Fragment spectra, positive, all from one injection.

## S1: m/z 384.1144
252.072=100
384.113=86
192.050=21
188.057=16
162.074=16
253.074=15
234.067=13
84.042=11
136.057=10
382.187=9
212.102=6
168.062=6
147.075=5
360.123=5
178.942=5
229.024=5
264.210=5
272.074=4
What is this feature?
Level 3: C14H17N5O8 | [M+H]+ | S-N6-succinyladenosine or isomer | O=C(O)CC(Nc1ncnc2c1ncn2C1OC(CO)C(O)C1O)C(=O)O. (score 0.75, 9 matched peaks). Elutes at 190 s.
Peak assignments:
- m/z 162.074 C6H12NO4+
- m/z 384.113 C14H18N5O8+ (precursor)

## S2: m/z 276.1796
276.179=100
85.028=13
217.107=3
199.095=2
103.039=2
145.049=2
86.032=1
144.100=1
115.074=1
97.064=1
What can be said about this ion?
[M+H]+ of CAR 6:0;O, C13H25NO5 (rule-based lipid annotation). Elutes at 190 s.
Peak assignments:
- m/z 85.028 C4H5O2+ loss of C9H21NO3
- m/z 97.064 C6H9O+ loss of C7H17NO4
- m/z 103.039 C4H7O3+ loss of C9H19NO2
- m/z 115.074 C6H11O2+ loss of C7H15NO3
- m/z 144.100 C7H14NO2+ loss of C6H12O3
- m/z 145.049 C6H9O4+ loss of C7H17NO
- m/z 199.095 C10H15O4+ loss of C3H11NO
- m/z 217.107 C10H17O5+ loss of C3H9N
- m/z 276.179 C13H26NO5+ (precursor)

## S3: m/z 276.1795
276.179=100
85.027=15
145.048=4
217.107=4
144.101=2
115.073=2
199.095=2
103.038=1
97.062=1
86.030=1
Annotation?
CAR 6:0;O, C13H25NO5, [M+H]+; acylcarnitine by its class-specific fragments. Elutes at 191 s.
Peak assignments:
- m/z 85.027 C4H5O2+ loss of C9H21NO3
- m/z 103.038 C4H7O3+ loss of C9H19NO2
- m/z 115.073 C6H11O2+ loss of C7H15NO3
- m/z 144.101 C7H14NO2+ loss of C6H12O3
- m/z 145.048 C6H9O4+ loss of C7H17NO
- m/z 199.095 C10H15O4+ loss of C3H11NO
- m/z 217.107 C10H17O5+ loss of C3H9N
- m/z 276.179 C13H26NO5+ (precursor)

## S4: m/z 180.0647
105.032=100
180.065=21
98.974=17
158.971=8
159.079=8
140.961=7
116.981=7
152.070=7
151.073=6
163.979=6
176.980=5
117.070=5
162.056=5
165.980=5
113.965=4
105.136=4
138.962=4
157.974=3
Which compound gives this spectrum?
Composition C9H10NO3+; not identified further. Elutes at 199 s.
Peak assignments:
- m/z 105.032 C7H5O+ loss of C2H5NO2
- m/z 152.070 C8H10NO2+ loss of CO
- m/z 180.065 C9H10NO3+ (precursor)

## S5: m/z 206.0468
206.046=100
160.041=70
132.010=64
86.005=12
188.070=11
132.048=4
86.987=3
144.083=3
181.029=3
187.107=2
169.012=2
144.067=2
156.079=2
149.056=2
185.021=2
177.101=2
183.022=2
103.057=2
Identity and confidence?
Ion C7H12NO4S+, likely [M+H]+ of C7H11NO4S; structure open. Class: Carboxylic acids and derivatives. Elutes at 208 s.
Chance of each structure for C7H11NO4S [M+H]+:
- 0.18 2-ethoxycarbonyl-1,3-thiazolidine-4-carboxylic acid, CCOC(=O)C1NC(C(=O)O)CS1
- 0.09 CC(C(=O)O)C1NC(C(=O)O)CS1 (in silico)
- 0.73 not listed
Peak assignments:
- m/z 86.005 C3H4NS+ loss of C4H8O4
- m/z 132.010 C4H6NO2S+ loss of C3H6O2
- m/z 132.048 C5H10NOS+ loss of C2H2O3
- m/z 160.041 C6H10NO2S+ loss of CH2O2
- m/z 206.046 C7H12NO4S+ (precursor)

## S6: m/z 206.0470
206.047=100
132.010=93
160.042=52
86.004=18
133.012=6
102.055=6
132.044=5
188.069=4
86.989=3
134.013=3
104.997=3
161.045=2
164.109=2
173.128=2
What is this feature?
Ion C7H12NO4S+, likely [M+H]+ of C7H11NO4S; structure open. Elutes at 209 s.
Chance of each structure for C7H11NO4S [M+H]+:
- 0.18 2-ethoxycarbonyl-1,3-thiazolidine-4-carboxylic acid, CCOC(=O)C1NC(C(=O)O)CS1
- 0.09 CC(C(=O)O)C1NC(C(=O)O)CS1 (in silico)
- 0.73 not listed
Peak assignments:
- m/z 86.004 C3H4NS+ loss of C4H8O4
- m/z 102.055 C4H8NO2+ loss of C3H4O2S
- m/z 132.010 C4H6NO2S+ loss of C3H6O2
- m/z 160.042 C6H10NO2S+ loss of CH2O2
- m/z 206.047 C7H12NO4S+ (precursor)

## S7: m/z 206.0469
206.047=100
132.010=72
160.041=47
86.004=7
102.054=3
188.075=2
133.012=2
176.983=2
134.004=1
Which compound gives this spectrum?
Ion C7H12NO4S+, likely [M+H]+ of C7H11NO4S; structure open. Class: Carboxylic acids and derivatives. Elutes at 210 s.
Chance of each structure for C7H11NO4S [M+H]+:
- 0.18 2-ethoxycarbonyl-1,3-thiazolidine-4-carboxylic acid, CCOC(=O)C1NC(C(=O)O)CS1
- 0.09 CC(C(=O)O)C1NC(C(=O)O)CS1 (in silico)
- 0.73 not listed
Peak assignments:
- m/z 102.054 C4H8NO2+ loss of C3H4O2S
- m/z 132.010 C4H6NO2S+ loss of C3H6O2
- m/z 160.041 C6H10NO2S+ loss of CH2O2
- m/z 206.047 C7H12NO4S+ (precursor)

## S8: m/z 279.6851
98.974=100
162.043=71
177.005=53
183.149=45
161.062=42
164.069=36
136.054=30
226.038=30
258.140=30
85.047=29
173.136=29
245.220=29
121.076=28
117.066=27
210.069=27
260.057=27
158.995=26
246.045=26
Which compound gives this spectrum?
Not annotated. Elutes at 212 s.

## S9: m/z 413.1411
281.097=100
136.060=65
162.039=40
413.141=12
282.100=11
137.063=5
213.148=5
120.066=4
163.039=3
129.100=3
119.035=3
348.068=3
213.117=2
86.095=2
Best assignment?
Formula C15H20N6O8, ion [M+H]+. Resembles N6-Threonylcarbamoyladenosine (CC(O)C(NC(=O)Nc1ncnc2c1ncn2C1OC(CO)C(O)C1O)C(=O)O) but not peak for peak; possibly an isomer. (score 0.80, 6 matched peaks). Elutes at 213 s.
Peak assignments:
- m/z 120.066 C4H10NO3+
- m/z 281.097 C10H13N6O4+ loss of C5H8O4
- m/z 413.141 C15H21N6O8+ (precursor)

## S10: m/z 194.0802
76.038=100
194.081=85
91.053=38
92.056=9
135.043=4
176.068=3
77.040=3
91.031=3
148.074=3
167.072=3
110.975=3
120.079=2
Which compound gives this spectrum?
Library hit: Phenylacetylglycine; C10H11NO3; [M+H]+; O=C(O)CN=C(O)Cc1ccccc1. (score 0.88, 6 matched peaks). Elutes at 221 s.
Peak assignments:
- m/z 76.038 C2H6NO2+ loss of C8H6O
- m/z 91.053 C7H7+ benzyl/tropylium
- m/z 120.079 C8H10N+ loss of C2H2O3
- m/z 176.068 C10H10NO2+ loss of H2O
- m/z 194.081 C10H12NO3+ (precursor)

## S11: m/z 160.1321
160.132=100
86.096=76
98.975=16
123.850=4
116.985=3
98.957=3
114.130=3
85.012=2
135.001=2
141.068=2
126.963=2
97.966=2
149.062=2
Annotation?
Composition C8H18NO2+; not identified further. Elutes at 221 s.
Peak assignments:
- m/z 86.096 C5H12N+ loss of C3H6O2
- m/z 160.132 C8H18NO2+ (precursor)

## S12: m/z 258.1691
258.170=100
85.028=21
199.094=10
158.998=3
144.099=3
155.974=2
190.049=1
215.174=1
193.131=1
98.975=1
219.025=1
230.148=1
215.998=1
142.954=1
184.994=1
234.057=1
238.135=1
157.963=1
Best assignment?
Level 3: CAR 6:1 | C13H23NO4 | [M+H]+. Elutes at 225 s.
Peak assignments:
- m/z 85.028 C4H5O2+ loss of C9H19NO2
- m/z 199.094 C10H15O4+ loss of C3H9N
- m/z 258.170 C13H24NO4+ (precursor)

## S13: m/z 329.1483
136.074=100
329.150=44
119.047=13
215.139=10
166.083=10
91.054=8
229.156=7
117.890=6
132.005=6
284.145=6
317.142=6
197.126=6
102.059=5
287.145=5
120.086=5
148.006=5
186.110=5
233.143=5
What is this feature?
Ion C18H21N2O4+, likely [M+H]+ of C18H20N2O4; structure open. Class: Carboxylic acids and derivatives. Elutes at 229 s.
Chance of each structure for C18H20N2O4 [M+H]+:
- 0.10 Tyr-Phe, NC(Cc1ccc(O)cc1)C(=O)NC(Cc1ccccc1)C(=O)O
- 0.90 not listed
Peak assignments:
- m/z 91.054 C7H7+
- m/z 136.074 C8H10NO+ loss of C10H11NO3
- m/z 186.110 C9H16NO3+ loss of C9H5NO
- m/z 197.126 C10H17N2O2+ loss of C8H4O2
- m/z 229.156 C16H21O+ loss of C2N2O3
- m/z 329.150 C18H21N2O4+ (precursor)

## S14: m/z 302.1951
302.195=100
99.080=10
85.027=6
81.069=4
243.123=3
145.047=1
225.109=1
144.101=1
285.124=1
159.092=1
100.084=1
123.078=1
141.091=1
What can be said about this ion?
Level 3: CAR 8:1;O | C15H27NO5 | [M+H]+. Elutes at 235 s.
Peak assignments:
- m/z 81.069 C6H9+
- m/z 85.027 C4H5O2+
- m/z 99.080 C6H11O+
- m/z 141.091 C8H13O2+ loss of C7H15NO3
- m/z 144.101 C7H14NO2+ loss of C8H14O3
- m/z 145.047 C6H9O4+ loss of C9H19NO
- m/z 225.109 C12H17O4+ loss of C3H11NO
- m/z 243.123 C12H19O5+ loss of C3H9N
- m/z 302.195 C15H28NO5+ (precursor)

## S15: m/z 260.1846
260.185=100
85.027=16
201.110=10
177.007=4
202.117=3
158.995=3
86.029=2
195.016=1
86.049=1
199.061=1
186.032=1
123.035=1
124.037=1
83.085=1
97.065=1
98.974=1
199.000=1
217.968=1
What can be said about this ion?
Composition C13H26NO4+; not identified further. Class: Fatty Acyls. Elutes at 239 s.
Peak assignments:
- m/z 83.085 C6H11+ loss of C7H15NO4
- m/z 85.027 C4H5O2+ loss of C9H21NO2
- m/z 97.065 C6H9O+ loss of C7H17NO3
- m/z 124.037 C6H6NO2+ loss of C7H20O2
- m/z 201.110 C10H17O4+ loss of C3H9N
- m/z 260.185 C13H26NO4+ (precursor)

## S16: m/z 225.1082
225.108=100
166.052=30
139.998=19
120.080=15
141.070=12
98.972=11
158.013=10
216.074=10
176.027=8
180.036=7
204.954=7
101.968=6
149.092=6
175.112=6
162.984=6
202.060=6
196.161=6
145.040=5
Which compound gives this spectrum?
Unknown. Elutes at 242 s.

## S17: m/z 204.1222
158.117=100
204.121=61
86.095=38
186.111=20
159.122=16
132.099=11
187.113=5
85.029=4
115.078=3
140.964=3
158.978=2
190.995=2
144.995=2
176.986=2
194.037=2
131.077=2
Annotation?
Composition C9H18NO4+; not identified further. Class: Carboxylic acids and derivatives. Elutes at 245 s.
Peak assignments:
- m/z 85.029 C4H5O2+ loss of C5H13NO2
- m/z 86.095 C5H12N+ loss of C4H6O4
- m/z 132.099 C6H14NO2+ loss of C3H4O2
- m/z 158.117 C8H16NO2+ loss of CH2O2
- m/z 186.111 C9H16NO3+ loss of H2O
- m/z 204.121 C9H18NO4+ (precursor)

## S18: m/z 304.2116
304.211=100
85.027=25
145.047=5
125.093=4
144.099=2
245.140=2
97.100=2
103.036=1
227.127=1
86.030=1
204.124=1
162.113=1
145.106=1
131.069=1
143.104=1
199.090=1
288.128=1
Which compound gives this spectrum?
Lipid: CAR 8:0;O (C15H29NO5, [M+H]+). Elutes at 257 s.
Peak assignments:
- m/z 85.027 C4H5O2+
- m/z 97.100 C7H13+
- m/z 144.099 C7H14NO2+ loss of C8H16O3
- m/z 145.047 C6H9O4+ loss of C9H21NO
- m/z 227.127 C12H19O4+ loss of C3H11NO
- m/z 304.211 C15H30NO5+ (precursor)

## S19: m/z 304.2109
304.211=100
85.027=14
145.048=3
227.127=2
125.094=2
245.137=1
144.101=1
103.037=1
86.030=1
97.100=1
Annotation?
[M+H]+ of CAR 8:0;O, C15H29NO5 (rule-based lipid annotation). Elutes at 258 s.
Peak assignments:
- m/z 85.027 C4H5O2+
- m/z 103.037 C4H7O3+
- m/z 125.094 C8H13O+ loss of C7H17NO4
- m/z 144.101 C7H14NO2+ loss of C8H16O3
- m/z 145.048 C6H9O4+ loss of C9H21NO
- m/z 227.127 C12H19O4+ loss of C3H11NO
- m/z 245.137 C12H21O5+ loss of C3H9N
- m/z 304.211 C15H30NO5+ (precursor)

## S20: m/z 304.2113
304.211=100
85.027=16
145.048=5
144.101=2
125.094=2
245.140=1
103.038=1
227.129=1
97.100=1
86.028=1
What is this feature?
Fragments are those of a acylcarnitine. Mass fits CAR 8:0;O, C15H29NO5, as [M+H]+. Elutes at 259 s.
Peak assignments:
- m/z 85.027 C4H5O2+
- m/z 97.100 C7H13+
- m/z 103.038 C4H7O3+
- m/z 125.094 C8H13O+ loss of C7H17NO4
- m/z 144.101 C7H14NO2+ loss of C8H16O3
- m/z 145.048 C6H9O4+ loss of C9H21NO
- m/z 304.211 C15H30NO5+ (precursor)

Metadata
Species: Mus musculus
Mass spectrometer: maXis
Project: CalTech murine model autism study
Tags: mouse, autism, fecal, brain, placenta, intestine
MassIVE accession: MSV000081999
